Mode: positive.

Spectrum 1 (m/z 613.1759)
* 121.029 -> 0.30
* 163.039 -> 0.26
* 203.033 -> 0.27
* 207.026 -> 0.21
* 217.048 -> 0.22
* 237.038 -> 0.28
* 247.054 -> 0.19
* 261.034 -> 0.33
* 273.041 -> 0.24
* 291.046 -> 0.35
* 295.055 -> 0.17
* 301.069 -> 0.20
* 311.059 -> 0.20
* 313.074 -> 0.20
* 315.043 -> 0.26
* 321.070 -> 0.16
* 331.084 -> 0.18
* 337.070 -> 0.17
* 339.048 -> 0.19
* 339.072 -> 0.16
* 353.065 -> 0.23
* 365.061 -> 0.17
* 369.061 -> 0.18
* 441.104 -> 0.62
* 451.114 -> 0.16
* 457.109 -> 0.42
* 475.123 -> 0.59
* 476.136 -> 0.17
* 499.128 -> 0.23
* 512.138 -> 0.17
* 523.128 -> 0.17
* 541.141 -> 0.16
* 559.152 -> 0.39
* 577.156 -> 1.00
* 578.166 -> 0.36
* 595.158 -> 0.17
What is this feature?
Likely formula C27H32O16 ([M+H]+, ion C27H33O16+). RT 1.5 min.
Candidates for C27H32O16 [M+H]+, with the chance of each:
- 0.21 O=C1CC(O)(c2ccc(O)cc2)Oc2c1c(O)c(C1OC(CO)C(O)C(O)C1O)c(O)c2C1OC(CO)C(O)C(O)C1O
- 0.18 Hydroxysafflor Yellow A, O=C1C(=C(O)C=Cc2ccc(O)cc2)C(O)=C(C2OC(CO)C(O)C(O)C2O)C(=O)C1(O)C1OC(CO)C(O)C(O)C1O
- 0.11 O=C(CC(=O)c1c(O)c(C2OC(CO)C(O)C(O)C2O)c(O)c(C2OC(CO)C(O)C(O)C2O)c1O)c1ccc(O)cc1
- 0.50 something else
Assigned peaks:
- 121.029: C7H5O2+
- 163.039: C9H7O3+
- 203.033: C11H7O4+
- 207.026: C10H7O5+
- 217.048: C12H9O4+
- 237.038: C11H9O6+
- 291.046: C14H11O7+
- 301.069: C16H13O6+
- 311.059: C10H15O11+
- 313.074: C10H17O11+
- 331.084: C10H19O12+
- 337.070: C19H13O6+
- 339.072: C15H15O9+
- 369.061: C12H17O13+
- 441.104: C19H21O12+
- 475.123: C23H23O11+
- 499.128: C18H27O16+
- 523.128: C20H27O16+
- 577.156: C27H29O14+
- 595.158: C27H31O15+

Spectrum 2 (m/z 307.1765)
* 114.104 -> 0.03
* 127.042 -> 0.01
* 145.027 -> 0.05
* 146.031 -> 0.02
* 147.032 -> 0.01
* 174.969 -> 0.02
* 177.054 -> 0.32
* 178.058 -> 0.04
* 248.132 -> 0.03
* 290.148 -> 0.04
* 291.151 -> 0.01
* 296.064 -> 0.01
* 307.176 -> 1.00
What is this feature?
Level 3: C15H22N4O3 | [M+H]+ | Feruloyl agmatine or isomer | COc1cc(C=CC(=O)NCCCCN=C(N)N)ccc1O. Class: Cinnamic acids and derivatives. RT 1.7 min.
Assigned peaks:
- 145.027: C9H5O2+
- 177.054: C10H9O3+
- 290.148: C15H20N3O3+
- 307.176: C15H23N4O3+ (precursor)

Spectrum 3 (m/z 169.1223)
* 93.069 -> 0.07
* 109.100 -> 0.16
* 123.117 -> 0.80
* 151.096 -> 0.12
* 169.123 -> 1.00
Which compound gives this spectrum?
Likely formula C10H16O2 ([M+H]+, ion C10H17O2+). RT 5.3 min.
Candidates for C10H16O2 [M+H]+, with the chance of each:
- 0.36 Geranic acid, CC(C)=CCCC(C)=CC(=O)O
- 0.03 Jasmine lactone, CCC=CCC1CCCC(=O)O1
- 0.61 something else
Assigned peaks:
- 93.069: C7H9+
- 109.100: C8H13+
- 123.117: C9H15+
- 169.123: C10H17O2+ (precursor)

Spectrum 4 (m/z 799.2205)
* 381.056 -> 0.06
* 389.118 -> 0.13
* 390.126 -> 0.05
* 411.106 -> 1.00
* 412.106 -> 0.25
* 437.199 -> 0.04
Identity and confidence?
The ion is C40H40NaO16+. Likely class: Flavonoids. RT 6.1 min.

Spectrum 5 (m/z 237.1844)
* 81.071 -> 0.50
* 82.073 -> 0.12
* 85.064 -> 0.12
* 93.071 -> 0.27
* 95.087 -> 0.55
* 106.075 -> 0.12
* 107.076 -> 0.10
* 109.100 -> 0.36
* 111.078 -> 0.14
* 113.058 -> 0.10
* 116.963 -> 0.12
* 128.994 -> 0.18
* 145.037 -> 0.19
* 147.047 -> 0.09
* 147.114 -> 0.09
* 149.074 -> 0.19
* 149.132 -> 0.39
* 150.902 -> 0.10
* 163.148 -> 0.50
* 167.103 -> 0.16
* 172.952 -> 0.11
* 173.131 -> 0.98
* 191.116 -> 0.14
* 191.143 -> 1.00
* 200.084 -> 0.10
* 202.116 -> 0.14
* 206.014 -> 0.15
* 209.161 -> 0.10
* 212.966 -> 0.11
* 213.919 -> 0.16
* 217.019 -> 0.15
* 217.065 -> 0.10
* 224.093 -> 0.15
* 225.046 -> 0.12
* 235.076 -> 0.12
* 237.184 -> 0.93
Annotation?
The ion is C15H25O2+. RT 6.6 min.
Assigned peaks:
- 81.071: C6H9+
- 85.064: C5H9O+
- 95.087: C7H11+
- 109.100: C8H13+
- 111.078: C7H11O+
- 113.058: C6H9O2+
- 149.132: C11H17+
- 163.148: C12H19+
- 173.131: C13H17+
- 191.143: C13H19O+
- 237.184: C15H25O2+ (precursor)

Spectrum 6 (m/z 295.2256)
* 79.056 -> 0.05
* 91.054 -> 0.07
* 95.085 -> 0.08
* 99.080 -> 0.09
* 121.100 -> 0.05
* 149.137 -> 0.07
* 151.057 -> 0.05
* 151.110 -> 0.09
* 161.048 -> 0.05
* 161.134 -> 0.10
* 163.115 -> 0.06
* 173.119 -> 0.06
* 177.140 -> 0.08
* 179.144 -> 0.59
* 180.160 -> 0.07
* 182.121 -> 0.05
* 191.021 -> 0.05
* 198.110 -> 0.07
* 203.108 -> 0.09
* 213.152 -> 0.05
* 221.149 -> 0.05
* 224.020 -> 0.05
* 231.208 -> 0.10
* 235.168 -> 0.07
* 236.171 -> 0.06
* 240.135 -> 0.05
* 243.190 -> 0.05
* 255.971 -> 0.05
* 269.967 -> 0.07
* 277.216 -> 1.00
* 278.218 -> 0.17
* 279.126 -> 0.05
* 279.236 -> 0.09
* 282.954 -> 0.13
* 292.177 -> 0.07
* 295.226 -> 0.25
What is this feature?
Likely formula C18H30O3 ([M+H]+, ion C18H31O3+). RT 7.5 min.
Assigned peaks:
- 91.054: C7H7+
- 95.085: C7H11+
- 99.080: C6H11O+
- 121.100: C9H13+
- 151.110: C10H15O+
- 179.144: C12H19O+
- 231.208: C17H27+
- 235.168: C15H23O2+
- 277.216: C18H29O2+
- 295.226: C18H31O3+ (precursor)

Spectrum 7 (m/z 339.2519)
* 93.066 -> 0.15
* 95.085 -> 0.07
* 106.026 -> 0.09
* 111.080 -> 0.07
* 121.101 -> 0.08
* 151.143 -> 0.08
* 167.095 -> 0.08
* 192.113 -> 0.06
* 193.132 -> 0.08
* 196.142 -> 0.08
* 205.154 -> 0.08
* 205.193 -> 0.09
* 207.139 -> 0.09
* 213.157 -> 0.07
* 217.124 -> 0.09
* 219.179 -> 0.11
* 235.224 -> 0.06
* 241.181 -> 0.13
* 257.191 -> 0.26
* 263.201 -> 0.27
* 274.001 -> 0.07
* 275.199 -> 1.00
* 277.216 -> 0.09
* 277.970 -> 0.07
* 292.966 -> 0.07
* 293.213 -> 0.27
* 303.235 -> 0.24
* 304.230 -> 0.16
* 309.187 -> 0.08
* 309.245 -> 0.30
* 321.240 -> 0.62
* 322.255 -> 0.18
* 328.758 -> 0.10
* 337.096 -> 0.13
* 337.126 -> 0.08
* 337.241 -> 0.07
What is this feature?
The ion is C20H35O4+. RT 7.8 min.
Assigned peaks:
- 95.085: C7H11+
- 111.080: C7H11O+
- 121.101: C9H13+
- 205.193: C15H25+
- 241.181: C14H25O3+
- 257.191: C18H25O+
- 263.201: C17H27O2+
- 275.199: C18H27O2+
- 277.216: C18H29O2+
- 293.213: C18H29O3+
- 321.240: C20H33O3+

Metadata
Source: Citrus sinensis
MS platform: maXis 4G
Material: leaf
Extract: ethanol (100%)
Project: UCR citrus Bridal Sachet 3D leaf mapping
